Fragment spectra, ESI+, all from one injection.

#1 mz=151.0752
- 123.080 -> I=1000 C8H11O+ loss of CO
- 105.070 -> I=252 C8H9+ loss of CH2O2
- 109.101 -> I=156
- 95.085 -> I=147 C7H11+ loss of C2O2
- 93.070 -> I=102 C7H9+ loss of C2H2O2
- 151.075 -> I=90 precursor
- 79.054 -> I=57 C6H7+ loss of C3H4O2
- 81.070 -> I=55 C6H9+ loss of C3H2O2
- 67.054 -> I=53 C5H7+ loss of C4H4O2
- 133.064 -> I=35
-> The ion is C9H11O2+. Confidence 1.00. tR 6.7 min.

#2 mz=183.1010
- 123.080 -> I=1000 C8H11O+ loss of C2H4O2
- 155.974 -> I=489
- 151.075 -> I=475 C9H11O2+ loss of CH4O
- 177.956 -> I=271
- 95.085 -> I=218 C7H11+ loss of C3H4O3
- 105.069 -> I=208 C8H9+ loss of C2H6O3
- 132.958 -> I=172
- 102.948 -> I=112
- 113.963 -> I=76
- 131.974 -> I=64
-> The ion is C10H15O3+. Confidence 0.98. tR 6.7 min.

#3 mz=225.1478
- 139.111 -> I=1000 C9H15O+ loss of C4H6O2
- 121.101 -> I=417 C9H13+
- 167.106 -> I=389 C10H15O2+ loss of C3H6O
- 95.085 -> I=289 C7H11+
- 109.101 -> I=283 C8H13+
- 99.044 -> I=279 C5H7O2+
- 85.028 -> I=187 C4H5O2+
- 95.049 -> I=185 C6H7O+
- 83.049 -> I=182 C5H7O+
- 225.147 -> I=182 precursor
-> The ion is C13H21O3+. Confidence 1.00. tR 6.8 min.

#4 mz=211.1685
- 133.100 -> I=1000 C10H13+ loss of C3H10O2
- 107.085 -> I=976 C8H11+
- 105.069 -> I=443 C8H9+
- 71.049 -> I=396 C4H7O+
- 151.111 -> I=360 C10H15O+ loss of C3H8O
- 175.147 -> I=318 C13H19+ loss of 2 H2O
- 179.106 -> I=309
- 135.116 -> I=298 C10H15+ loss of C3H8O2
- 81.069 -> I=260 C6H9+
- 91.054 -> I=229 C7H7+
-> Ion C13H23O2+, likely [M+H]+ of C13H22O2; structure open. Confidence 0.88. tR 6.8 min.
Ranked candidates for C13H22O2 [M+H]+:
CC(=O)CCC=C(C)CCC(=O)C(C)C (in silico): 9%
C=C1CCC(O)C(C)(C)C1CCC(C)=O: 7%
4-(4-hydroxy-2,6,6-trimethylcyclohexen-1-yl)butan-2-one, CC(=O)CCC1=C(C)CC(O)CC1(C)C: 4%
none of these: 80%

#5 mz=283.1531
- 265.142 -> I=1000 C15H21O4+ loss of H2O
- 99.043 -> I=797 C5H7O2+
- 223.131 -> I=788 C13H19O3+ loss of C2H4O2
- 205.121 -> I=604 C13H17O2+ loss of C2H6O3
- 247.131 -> I=541 C15H19O3+ loss of 2 H2O
- 101.059 -> I=425 C5H9O2+
- 137.095 -> I=201 C9H13O+
- 109.101 -> I=201 C8H13+
- 283.153 -> I=158 precursor
- 95.085 -> I=126 C7H11+
-> Ion C15H23O5+, likely [M+H]+ of C15H22O5; structure open. Confidence 0.71. tR 6.8 min.
Ranked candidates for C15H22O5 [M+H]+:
artemisinin, CC1CCC2C(C)C(=O)OC3OC4(C)CCC1C32OO4: 7%
CC1CCC2C(C)(C=O)OC3OC4(C)CCC1C32OO4: 7%
CC1CCC2C3(COC4OC5(C)CCC1C42OO5)CO3: 6%
COC1=CC(=O)OC(CCC2CCC3OCOC3C2)C1: 3%
none of these: 77%

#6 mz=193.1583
- 107.085 -> I=1000 C8H11+ loss of C5H10O
- 105.069 -> I=420 C8H9+ loss of C5H12O
- 175.147 -> I=282 C13H19+ loss of H2O
- 133.101 -> I=218 C10H13+ loss of C3H8O
- 71.049 -> I=209 C4H7O+
- 193.158 -> I=172 precursor
- 119.085 -> I=169 C9H11+ loss of C4H10O
- 135.116 -> I=164 C10H15+ loss of C3H6O
- 147.116 -> I=135 C11H15+ loss of C2H6O
- 95.085 -> I=109 C7H11+ loss of C6H10O
-> The ion is C13H21O+. Confidence 1.00. tR 6.9 min.

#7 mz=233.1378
- 173.117 -> I=1000 C9H17O3+ loss of C2H4O2
- 109.101 -> I=522 C8H13+
- 155.106 -> I=172 C9H15O2+ loss of C2H6O3
- 67.054 -> I=171 C5H7+
- 119.085 -> I=59 C9H11+
- 95.085 -> I=50 C7H11+
- 137.096 -> I=46 C9H13O+ loss of C2H8O4
- 187.132 -> I=38
- 83.085 -> I=34
-> Ion C11H21O5+, likely [M+H]+ of C11H20O5; structure open. Confidence 0.90. tR 6.9 min.

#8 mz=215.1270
- 129.090 -> I=1000 C7H13O2+ loss of C4H6O2
- 155.106 -> I=489 C9H15O2+ loss of C2H4O2
- 97.064 -> I=355 C6H9O+
- 101.096 -> I=280 C6H13O+
- 113.095 -> I=185 C7H13O+
- 69.070 -> I=160 C5H9+
- 95.085 -> I=124 C7H11+
- 197.116 -> I=99 C11H17O3+ loss of H2O
- 137.095 -> I=79 C9H13O+ loss of C2H6O3
- 157.085 -> I=73 C8H13O3+ loss of C3H6O
-> The ion is C11H19O4+. Confidence 0.99. tR 7.0 min.

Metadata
Source given for the study: environmental samples
Extract: PPL solid-phase extraction
Method: laboratory 16
Material: algae extract
Title: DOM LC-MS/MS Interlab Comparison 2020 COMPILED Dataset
